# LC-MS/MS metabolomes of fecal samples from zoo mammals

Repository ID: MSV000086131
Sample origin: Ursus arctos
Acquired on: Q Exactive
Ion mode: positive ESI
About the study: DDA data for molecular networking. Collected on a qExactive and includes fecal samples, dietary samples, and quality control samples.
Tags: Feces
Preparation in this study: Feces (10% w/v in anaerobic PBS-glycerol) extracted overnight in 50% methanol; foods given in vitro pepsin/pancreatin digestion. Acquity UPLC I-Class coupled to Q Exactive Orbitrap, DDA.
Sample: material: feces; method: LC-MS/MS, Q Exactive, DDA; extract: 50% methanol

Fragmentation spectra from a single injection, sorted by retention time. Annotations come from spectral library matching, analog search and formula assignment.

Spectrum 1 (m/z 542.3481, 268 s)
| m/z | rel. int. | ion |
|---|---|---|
| 88.039 | 100 | C3H6NO2+ |
| 95.086 | 7 | C7H11+ |
| 135.117 | 9 | C10H15+ |
| 138.022 | 29 | C3H8NO3S+ |
| 149.133 | 8 | C11H17+ |
| 187.148 | 8 | C14H19+ |
| 201.163 | 10 | C15H21+ |
| 213.163 | 9 | C16H21+ |
| 215.179 | 8 | C16H23+ |
| 255.210 | 11 | C19H27+ |
| 283.242 | 8 | C21H31+ |
| 351.306 | 13 | C26H39+ (loss of C3H13NO6S) |
| 401.287 | 29 | C26H41OS+ (loss of C3H11NO5) |
| 506.330 | 8 | C29H48NO4S+ (loss of 2 H2O) |
Call: Ion C29H52NO6S+, likely [M+H]+ of C29H51NO6S; structure open. Likely class: Steroids and steroid derivatives.

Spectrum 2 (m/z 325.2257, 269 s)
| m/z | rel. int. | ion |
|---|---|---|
| 58.065 | 1 | C3H8N+ |
| 84.081 | 7 | C5H10N+ |
| 86.096 | 100 | C5H12N+ |
| 91.054 | 47 | C7H7+ benzyl/tropylium |
| 233.164 | 40 | C14H21N2O+ (loss of C7H8) |
| 325.227 | 12 | precursor |
Call: Putatively Denatonium (C21H29N2O, [M]+): c1cccc(C[N+](CC)(CC)CC(=O)Nc2c(C)cccc2C)c1. Class: Organic acids and derivatives > Carboxylic acids and derivatives.

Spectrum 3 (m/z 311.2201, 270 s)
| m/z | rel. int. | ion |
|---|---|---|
| 67.054 | 38 | C5H7+ |
| 71.085 | 33 | C5H11+ |
| 81.070 | 34 | C6H9+ |
| 83.085 | 52 | C6H11+ |
| 95.049 | 37 | C6H7O+ |
| 95.085 | 41 | C7H11+ |
| 109.101 | 60 | C8H13+ |
| 121.101 | 36 | C9H13+ (loss of C9H18O4) |
| 139.112 | 70 | C9H15O+ (loss of C9H16O3) |
| 151.112 | 46 | C10H15O+ (loss of C8H16O3) |
| 163.111 | 48 | C11H15O+ (loss of C7H16O3) |
| 193.122 | 40 | C12H17O2+ (loss of C6H14O2) |
| 275.198 | 38 |  |
| 293.210 | 100 | C18H29O3+ (loss of H2O) |
Call: The ion is best explained as C18H31O4+.

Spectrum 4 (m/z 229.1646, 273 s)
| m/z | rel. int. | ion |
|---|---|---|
| 67.054 | 6 | C5H7+ (loss of C5H14N4O2) |
| 72.914 | 3 |  |
| 75.980 | 4 |  |
| 95.086 | 4 |  |
| 97.052 | 4 |  |
| 109.101 | 5 | C8H13+ (loss of C2H8N4O2) |
| 113.964 | 8 |  |
| 115.087 | 100 | C5H11N2O+ (loss of C5H10N2O) |
| 119.085 | 6 |  |
| 155.108 | 5 |  |
| 164.984 | 46 |  |
| 188.000 | 16 |  |
| 209.060 | 7 |  |
| 211.150 | 6 |  |
Call: The ion is C10H21N4O2+.

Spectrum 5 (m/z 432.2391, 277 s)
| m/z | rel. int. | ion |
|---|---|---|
| 125.096 | 9 | C8H13O+ |
| 146.027 | 51 | C5H8NO2S+ |
| 182.100 | 7 | C10H16NS+ |
| 189.112 | 7 | C9H17O4+ |
| 201.094 | 11 | C10H17O2S+ |
| 223.133 | 10 | C13H19O3+ |
| 228.105 | 100 | C11H18NO2S+ |
| 244.136 | 23 | C12H22NO2S+ (loss of C9H16O4) |
| 275.200 | 12 | C18H27O2+ (loss of C3H11NO4S) |
| 293.211 | 81 | C18H29O3+ (loss of C3H9NO3S) |
| 314.142 | 15 | C15H24NO4S+ (loss of C6H14O2) |
| 368.225 | 9 | C20H34NO3S+ (loss of CH2O2 + H2O) |
| 396.221 | 9 | C21H34NO4S+ (loss of 2 H2O) |
| 414.230 | 22 | C21H36NO5S+ (loss of H2O) |
Call: Ion C21H38NO6S+, likely [M+H]+ of C21H37NO6S; structure open.
Structure candidates for C21H37NO6S [M+H]+, most likely first: CCCCCC(O)C(C=CC(=O)CCCCCCCC(=O)O)SCC(N)C(=O)O (in silico) 13%; CCCCCC1OC1C(CC(=O)CCCCCCCC(=O)O)SCC(N)C(=O)O (in silico) 7%; other 80%

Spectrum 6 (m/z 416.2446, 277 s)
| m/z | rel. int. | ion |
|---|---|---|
| 67.054 | 28 | C5H7+ |
| 81.070 | 85 | C6H9+ |
| 93.070 | 25 | C7H9+ |
| 95.085 | 100 | C7H11+ |
| 107.086 | 25 | C8H11+ |
| 109.101 | 79 | C8H13+ |
| 121.101 | 36 | C9H13+ |
| 122.027 | 98 | C3H8NO2S+ |
| 123.116 | 20 | C9H15+ |
| 135.117 | 45 | C10H15+ |
| 149.133 | 21 | C11H17+ |
| 155.107 | 34 | C9H15O2+ |
| 173.117 | 88 | C9H17O3+ |
| 277.216 | 56 | C18H29O2+ (loss of C3H9NO3S) |
Call: Ion C21H38NO5S+, likely [M+H]+ of C21H37NO5S; structure open.

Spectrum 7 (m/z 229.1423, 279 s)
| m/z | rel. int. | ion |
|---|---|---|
| 57.034 | 8 | C3H5O+ (loss of C9H16O3) |
| 67.054 | 10 | C5H7+ (loss of C7H14O4) |
| 85.028 | 13 | C4H5O2+ (loss of C8H16O2) |
| 93.070 | 15 | C7H9+ (loss of C5H12O4) |
| 95.085 | 74 | C7H11+ (loss of C5H10O4) |
| 109.101 | 40 | C8H13+ (loss of C4H8O4) |
| 113.060 | 9 | C6H9O2+ (loss of C6H12O2) |
| 119.086 | 29 | C9H11+ (loss of C3H10O4) |
| 137.096 | 36 | C9H13O+ (loss of C3H8O3) |
| 155.107 | 100 | C9H15O2+ (loss of C3H6O2) |
| 164.985 | 21 |  |
| 188.001 | 8 |  |
| 209.060 | 11 |  |
| 229.143 | 38 | precursor |
Call: Ion C12H21O4+, likely [M+H]+ of C12H20O4; structure open.

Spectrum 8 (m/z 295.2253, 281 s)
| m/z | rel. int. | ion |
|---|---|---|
| 67.054 | 46 | C5H7+ |
| 69.070 | 40 | C5H9+ |
| 81.070 | 62 | C6H9+ |
| 93.070 | 62 | C7H9+ |
| 95.085 | 69 | C7H11+ |
| 99.080 | 36 | C6H11O+ (loss of C12H20O2) |
| 107.086 | 50 | C8H11+ (loss of C10H20O3) |
| 109.101 | 50 | C8H13+ (loss of C10H18O3) |
| 121.101 | 100 | C9H13+ (loss of C9H18O3) |
| 125.096 | 33 | C8H13O+ (loss of C10H18O2) |
| 133.101 | 40 | C10H13+ (loss of C8H18O3) |
| 135.117 | 70 | C10H15+ (loss of C8H16O3) |
| 259.205 | 34 | C18H27O+ (loss of 2 H2O) |
| 277.216 | 92 | C18H29O2+ (loss of H2O) |
Call: The ion is C18H31O3+.

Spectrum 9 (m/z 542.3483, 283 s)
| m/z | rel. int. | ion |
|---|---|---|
| 122.027 | 94 | C3H8NO2S+ |
| 227.179 | 9 | C17H23+ |
| 239.179 | 18 | C18H23+ |
| 253.195 | 47 | C19H25+ |
| 255.211 | 11 | C19H27+ |
| 281.226 | 14 | C21H29+ |
| 349.288 | 100 | C26H37+ (loss of C3H15NO6S) |
| 367.299 | 32 | C26H39O+ (loss of C3H13NO5S) |
| 381.260 | 13 | C26H37S+ (loss of C3H15NO6) |
| 399.270 | 32 | C26H39OS+ (loss of C3H13NO5) |
| 453.280 | 11 | C29H41O2S+ (loss of H11NO4) |
| 470.308 | 23 | C29H44NO2S+ (loss of H8O4) |
| 488.317 | 38 |  |
| 506.331 | 12 | C29H48NO4S+ (loss of 2 H2O) |
Call: Ion C29H52NO6S+, likely [M+H]+ of C29H51NO6S; structure open. Likely class: Steroids and steroid derivatives.

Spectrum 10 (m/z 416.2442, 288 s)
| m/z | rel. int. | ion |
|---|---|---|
| 81.070 | 14 | C6H9+ |
| 88.039 | 13 | C3H6NO2+ |
| 93.070 | 12 | C7H9+ |
| 95.086 | 14 | C7H11+ |
| 107.085 | 9 | C8H11+ |
| 109.101 | 8 | C8H13+ |
| 121.101 | 14 | C9H13+ |
| 132.011 | 18 | C4H6NO2S+ |
| 135.117 | 15 | C10H15+ |
| 149.133 | 9 | C11H17+ |
| 256.136 | 7 | C13H22NO2S+ (loss of C8H16O3) |
| 259.100 | 11 | C12H19O4S+ (loss of C9H19NO) |
| 277.216 | 11 | C18H29O2+ (loss of C3H9NO3S) |
| 302.142 | 100 | C14H24NO4S+ (loss of C7H14O) |
Call: Best formula C21H37NO5S as [M+H]+; not identified further.

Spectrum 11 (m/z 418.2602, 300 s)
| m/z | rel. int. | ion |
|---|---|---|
| 67.054 | 38 | C5H7+ |
| 81.070 | 61 | C6H9+ |
| 83.086 | 22 | C6H11+ |
| 95.085 | 86 | C7H11+ |
| 109.101 | 25 | C8H13+ |
| 119.085 | 24 | C9H11+ |
| 122.027 | 99 | C3H8NO2S+ |
| 123.117 | 24 | C9H15+ |
| 137.133 | 35 | C10H17+ |
| 161.132 | 100 | C12H17+ |
| 179.143 | 75 | C12H19O+ |
| 230.121 | 34 | C11H20NO2S+ (loss of C10H20O3) |
| 231.124 | 35 |  |
| 279.232 | 40 | C18H31O2+ (loss of C3H9NO3S) |
Call: Ion C21H40NO5S+, likely [M+H]+ of C21H39NO5S; structure open.

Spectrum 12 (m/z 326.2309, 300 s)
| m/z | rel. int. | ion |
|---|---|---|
| 55.055 | 20 | C4H7+ |
| 67.054 | 19 | C5H7+ |
| 69.070 | 15 | C5H9+ |
| 79.054 | 34 | C6H7+ |
| 81.033 | 19 | C5H5O+ |
| 83.049 | 50 | C5H7O+ |
| 83.085 | 22 | C6H11+ |
| 86.096 | 100 | C5H12N+ |
| 91.054 | 53 | C7H7+ |
| 93.070 | 32 | C7H9+ |
| 95.086 | 22 | C7H11+ |
| 121.101 | 14 | C9H13+ |
| 139.112 | 71 | C9H15O+ (loss of C9H17NO3) |
| 233.164 | 33 |  |
Call: The ion is C18H32NO4+.

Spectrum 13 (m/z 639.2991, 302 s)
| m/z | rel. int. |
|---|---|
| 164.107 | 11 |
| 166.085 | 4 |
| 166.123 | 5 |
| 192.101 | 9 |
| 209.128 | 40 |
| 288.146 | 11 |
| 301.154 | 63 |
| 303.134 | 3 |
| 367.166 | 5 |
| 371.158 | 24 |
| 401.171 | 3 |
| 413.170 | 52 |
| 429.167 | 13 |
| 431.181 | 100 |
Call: Unassigned.

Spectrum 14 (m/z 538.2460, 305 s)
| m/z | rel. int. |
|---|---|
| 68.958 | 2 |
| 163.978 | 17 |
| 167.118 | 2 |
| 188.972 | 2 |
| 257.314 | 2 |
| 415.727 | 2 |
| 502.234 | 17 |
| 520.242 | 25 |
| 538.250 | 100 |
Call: No confident match or formula.

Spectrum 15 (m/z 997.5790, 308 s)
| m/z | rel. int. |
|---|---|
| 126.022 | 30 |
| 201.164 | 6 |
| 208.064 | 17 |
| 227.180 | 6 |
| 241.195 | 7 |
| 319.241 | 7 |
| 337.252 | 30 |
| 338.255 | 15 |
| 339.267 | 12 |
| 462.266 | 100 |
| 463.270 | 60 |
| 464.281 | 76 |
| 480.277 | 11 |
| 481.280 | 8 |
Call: Unassigned.

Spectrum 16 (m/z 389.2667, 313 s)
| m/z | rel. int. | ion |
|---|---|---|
| 95.085 | 11 | C7H11+ |
| 199.148 | 11 | C15H19+ (loss of C9H18O4) |
| 209.132 | 14 | C16H17+ (loss of C8H20O4) |
| 225.163 | 9 | C17H21+ (loss of C7H16O4) |
| 227.143 | 18 | C16H19O+ (loss of C8H18O3) |
| 235.148 | 17 |  |
| 245.153 | 26 | C16H21O2+ (loss of C8H16O2) |
| 253.158 | 21 |  |
| 271.169 | 19 | C18H23O2+ (loss of C6H14O2) |
| 297.184 | 10 |  |
| 317.226 | 37 | C24H29+ (loss of H8O4) |
| 335.236 | 100 | C24H31O+ (loss of 3 H2O) |
| 353.247 | 97 | C24H33O2+ (loss of 2 H2O) |
| 371.257 | 32 | C24H35O3+ (loss of H2O) |
Call: The ion is C24H37O4+. Likely class: Steroids and steroid derivatives.

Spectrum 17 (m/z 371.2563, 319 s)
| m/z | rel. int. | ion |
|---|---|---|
| 101.060 | 19 | C5H9O2+ |
| 111.044 | 25 | C6H7O2+ |
| 123.080 | 19 | C8H11O+ |
| 129.055 | 34 | C6H9O3+ |
| 147.066 | 19 |  |
| 211.147 | 17 | C16H19+ (loss of C8H16O3) |
| 225.164 | 20 | C17H21+ (loss of C7H14O3) |
| 229.158 | 38 | C16H21O+ (loss of C8H14O2) |
| 234.039 | 18 |  |
| 243.176 | 21 |  |
| 261.186 | 39 | C17H25O2+ (loss of C7H10O) |
| 335.237 | 36 | C24H31O+ (loss of 2 H2O) |
| 353.247 | 100 | C24H33O2+ (loss of H2O) |
| 371.257 | 70 | precursor |
Call: The ion is C24H35O3+. Likely class: Steroids and steroid derivatives.

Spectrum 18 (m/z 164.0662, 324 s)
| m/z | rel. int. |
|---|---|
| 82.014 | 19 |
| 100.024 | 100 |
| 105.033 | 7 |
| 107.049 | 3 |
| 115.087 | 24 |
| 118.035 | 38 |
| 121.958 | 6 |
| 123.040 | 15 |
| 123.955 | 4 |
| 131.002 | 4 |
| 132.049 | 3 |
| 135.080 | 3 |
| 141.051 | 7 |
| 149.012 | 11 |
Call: Unknown.

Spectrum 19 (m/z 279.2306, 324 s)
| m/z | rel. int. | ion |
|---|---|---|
| 67.054 | 64 | C5H7+ |
| 81.070 | 100 | C6H9+ (loss of C12H22O2) |
| 83.086 | 17 | C6H11+ (loss of C12H20O2) |
| 93.070 | 21 | C7H9+ (loss of C11H22O2) |
| 95.085 | 97 | C7H11+ (loss of C11H20O2) |
| 107.086 | 16 | C8H11+ (loss of C10H20O2) |
| 109.101 | 54 | C8H13+ (loss of C10H18O2) |
| 121.101 | 30 | C9H13+ (loss of C9H18O2) |
| 123.117 | 29 | C9H15+ (loss of C9H16O2) |
| 135.117 | 21 | C10H15+ (loss of C8H16O2) |
| 147.117 | 15 | C11H15+ (loss of C7H16O2) |
| 161.132 | 13 | C12H17+ (loss of C6H14O2) |
| 261.220 | 16 | C18H29O+ (loss of H2O) |
| 279.232 | 22 | precursor |
Call: The ion is C18H31O2+. Likely class: Fatty Acyls.

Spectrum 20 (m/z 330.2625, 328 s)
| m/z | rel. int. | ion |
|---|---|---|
| 88.076 | 2 |  |
| 99.044 | 4 | C5H7O2+ |
| 101.023 | 2 |  |
| 116.071 | 3 |  |
| 136.062 | 1 |  |
| 145.049 | 38 | C6H9O4+ (loss of C12H27N) |
| 186.222 | 2 |  |
| 212.237 | 100 | C14H30N+ (loss of C4H6O4) |
| 216.972 | 1 |  |
| 230.248 | 8 | C14H32NO+ (loss of C4H4O3) |
| 288.252 | 6 |  |
| 289.256 | 2 |  |
| 312.254 | 2 |  |
| 330.263 | 49 | precursor |
Call: Ion C18H36NO4+, likely [M+H]+ of C18H35NO4; structure open.

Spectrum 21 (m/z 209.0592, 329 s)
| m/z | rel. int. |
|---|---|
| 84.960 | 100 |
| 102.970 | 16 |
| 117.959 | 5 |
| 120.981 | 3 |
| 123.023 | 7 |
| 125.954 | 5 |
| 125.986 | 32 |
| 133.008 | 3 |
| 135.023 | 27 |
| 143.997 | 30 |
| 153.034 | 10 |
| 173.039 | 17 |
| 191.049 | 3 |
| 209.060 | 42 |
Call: Not annotated.

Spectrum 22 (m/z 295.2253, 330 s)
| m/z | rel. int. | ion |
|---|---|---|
| 67.054 | 48 | C5H7+ |
| 71.086 | 64 | C5H11+ |
| 81.070 | 46 | C6H9+ |
| 83.085 | 34 | C6H11+ |
| 93.070 | 34 | C7H9+ |
| 99.081 | 45 | C6H11O+ (loss of C12H20O2) |
| 107.085 | 37 | C8H11+ (loss of C10H20O3) |
| 109.101 | 42 | C8H13+ (loss of C10H18O3) |
| 121.101 | 47 | C9H13+ (loss of C9H18O3) |
| 135.117 | 38 | C10H15+ (loss of C8H16O3) |
| 151.112 | 39 | C10H15O+ (loss of C8H16O2) |
| 212.977 | 40 |  |
| 277.216 | 100 | C18H29O2+ (loss of H2O) |
| 295.226 | 61 | precursor |
Call: The ion is C18H31O3+.

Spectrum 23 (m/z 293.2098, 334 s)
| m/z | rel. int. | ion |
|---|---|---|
| 67.054 | 61 | C5H7+ |
| 81.070 | 100 | C6H9+ |
| 91.054 | 50 | C7H7+ |
| 93.070 | 53 | C7H9+ |
| 95.085 | 67 | C7H11+ (loss of C11H18O3) |
| 97.065 | 57 | C6H9O+ (loss of C12H20O2) |
| 105.070 | 52 | C8H9+ (loss of C10H20O3) |
| 109.065 | 47 | C7H9O+ (loss of C11H20O2) |
| 119.086 | 53 | C9H11+ (loss of C9H18O3) |
| 123.080 | 95 | C8H11O+ (loss of C10H18O2) |
| 133.101 | 57 | C10H13+ (loss of C8H16O3) |
| 147.117 | 63 | C11H15+ (loss of C7H14O3) |
| 275.200 | 55 | C18H27O2+ (loss of H2O) |
| 293.211 | 48 | precursor |
Call: The ion is C18H29O3+.

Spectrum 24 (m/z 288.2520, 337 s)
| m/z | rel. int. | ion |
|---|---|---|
| 57.070 | 5 | C4H9+ |
| 73.028 | 13 | C3H5O2+ |
| 88.076 | 10 | C4H10NO+ |
| 95.085 | 2 | C7H11+ (loss of C9H23NO3) |
| 102.055 | 15 | C4H8NO2+ (loss of C12H26O) |
| 106.086 | 3 | C4H12NO2+ (loss of C12H22O) |
| 116.071 | 51 | C5H10NO2+ (loss of C11H24O) |
| 193.077 | 7 |  |
| 206.981 | 6 |  |
| 224.991 | 10 |  |
| 242.248 | 4 | C15H32NO+ (loss of CH2O2) |
| 270.241 | 5 |  |
| 270.280 | 3 |  |
| 288.253 | 100 | precursor |
Call: Ion C16H34NO3+, likely [M+H]+ of C16H33NO3; structure open. Likely class: Carboxylic acids and derivatives.
Structure candidates for C16H33NO3 [M+H]+, most likely first: 2-(dodecylamino)-3-hydroxybutanoic acid, CCCCCCCCCCCCNC(C(=O)O)C(C)O 11%; Lauryl diethanolamide, CCCCCCCCCCCC(=O)N(CCO)CCO 8%; other 81%

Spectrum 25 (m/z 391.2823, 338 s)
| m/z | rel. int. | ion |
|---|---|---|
| 147.117 | 7 | C11H15+ |
| 159.117 | 10 | C12H15+ |
| 161.133 | 9 | C12H17+ |
| 193.122 | 6 | C12H17O2+ (loss of C12H22O2) |
| 207.138 | 6 | C13H19O2+ (loss of C11H20O2) |
| 213.164 | 23 | C16H21+ (loss of C8H18O4) |
| 241.195 | 6 | C18H25+ (loss of C6H14O4) |
| 245.154 | 9 | C16H21O2+ (loss of C8H18O2) |
| 259.169 | 6 | C17H23O2+ (loss of C7H16O2) |
| 261.185 | 6 |  |
| 309.257 | 9 | C23H33+ (loss of CH6O4) |
| 319.241 | 7 | C24H31+ (loss of H8O4) |
| 337.252 | 14 | C24H33O+ (loss of 3 H2O) |
| 355.263 | 100 | C24H35O2+ (loss of 2 H2O) |
Call: cholic acid, C24H40O5, [M+H-H2O]+, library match (level 2). SMILES CC(CCC(=O)O)C1CCC2C3C(O)CC4CC(O)CCC4(C)C3CC(O)C12C The spectrum does not separate it from 1,3,12-Trihydroxycholan-24-oic acid (CC(CCC(=O)O)C1CCC2C3CCC4CC(O)CC(O)C4(C)C3CC(O)C12C). Class: Lipids and lipid-like molecules > Steroids and steroid derivatives.

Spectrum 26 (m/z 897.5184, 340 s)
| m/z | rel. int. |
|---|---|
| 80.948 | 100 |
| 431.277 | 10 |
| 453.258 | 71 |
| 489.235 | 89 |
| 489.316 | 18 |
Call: Unassigned.

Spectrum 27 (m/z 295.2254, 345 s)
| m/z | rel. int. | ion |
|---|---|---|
| 67.054 | 38 | C5H7+ |
| 69.070 | 100 | C5H9+ |
| 81.070 | 93 | C6H9+ |
| 93.070 | 49 | C7H9+ |
| 95.085 | 58 | C7H11+ |
| 99.080 | 32 | C6H11O+ (loss of C12H20O2) |
| 107.085 | 57 | C8H11+ (loss of C10H20O3) |
| 121.101 | 63 | C9H13+ (loss of C9H18O3) |
| 125.096 | 51 | C8H13O+ (loss of C10H18O2) |
| 135.117 | 70 | C10H15+ (loss of C8H16O3) |
| 147.117 | 61 | C11H15+ (loss of C7H16O3) |
| 149.133 | 30 | C11H17+ (loss of C7H14O3) |
| 161.132 | 29 | C12H17+ (loss of C6H14O3) |
| 277.216 | 73 | C18H29O2+ (loss of H2O) |
Call: The ion is C18H31O3+.

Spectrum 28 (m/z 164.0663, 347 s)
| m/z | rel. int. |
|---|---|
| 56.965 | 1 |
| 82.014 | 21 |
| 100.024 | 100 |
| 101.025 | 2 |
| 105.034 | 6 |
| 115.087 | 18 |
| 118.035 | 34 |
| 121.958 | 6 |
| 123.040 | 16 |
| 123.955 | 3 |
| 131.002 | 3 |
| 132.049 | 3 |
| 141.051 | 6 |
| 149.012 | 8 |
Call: Unknown.

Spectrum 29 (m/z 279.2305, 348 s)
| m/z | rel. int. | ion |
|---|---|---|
| 57.070 | 24 | C4H9+ |
| 67.054 | 64 | C5H7+ |
| 81.070 | 96 | C6H9+ (loss of C12H22O2) |
| 85.101 | 31 | C6H13+ (loss of C12H18O2) |
| 93.070 | 27 | C7H9+ (loss of C11H22O2) |
| 95.085 | 100 | C7H11+ (loss of C11H20O2) |
| 107.085 | 31 | C8H11+ (loss of C10H20O2) |
| 109.101 | 52 | C8H13+ (loss of C10H18O2) |
| 113.096 | 28 | C7H13O+ (loss of C11H18O) |
| 121.101 | 36 | C9H13+ (loss of C9H18O2) |
| 123.117 | 27 | C9H15+ (loss of C9H16O2) |
| 135.117 | 30 | C10H15+ (loss of C8H16O2) |
| 149.024 | 38 |  |
| 279.232 | 33 | precursor |
Call: The ion is C18H31O2+. Likely class: Fatty Acyls.

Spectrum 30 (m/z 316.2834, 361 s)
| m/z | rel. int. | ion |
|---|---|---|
| 57.070 | 2 | C4H9+ |
| 71.085 | 3 | C5H11+ |
| 85.101 | 2 |  |
| 86.060 | 1 |  |
| 95.086 | 2 |  |
| 102.055 | 24 | C4H8NO2+ |
| 109.101 | 1 |  |
| 116.071 | 61 | C5H10NO2+ |
| 120.065 | 1 |  |
| 121.101 | 1 |  |
| 238.252 | 2 |  |
| 280.263 | 3 | C18H34NO+ (loss of 2 H2O) |
| 298.274 | 5 | C18H36NO2+ (loss of H2O) |
| 316.284 | 100 | precursor |
Call: The ion is C18H38NO3+.
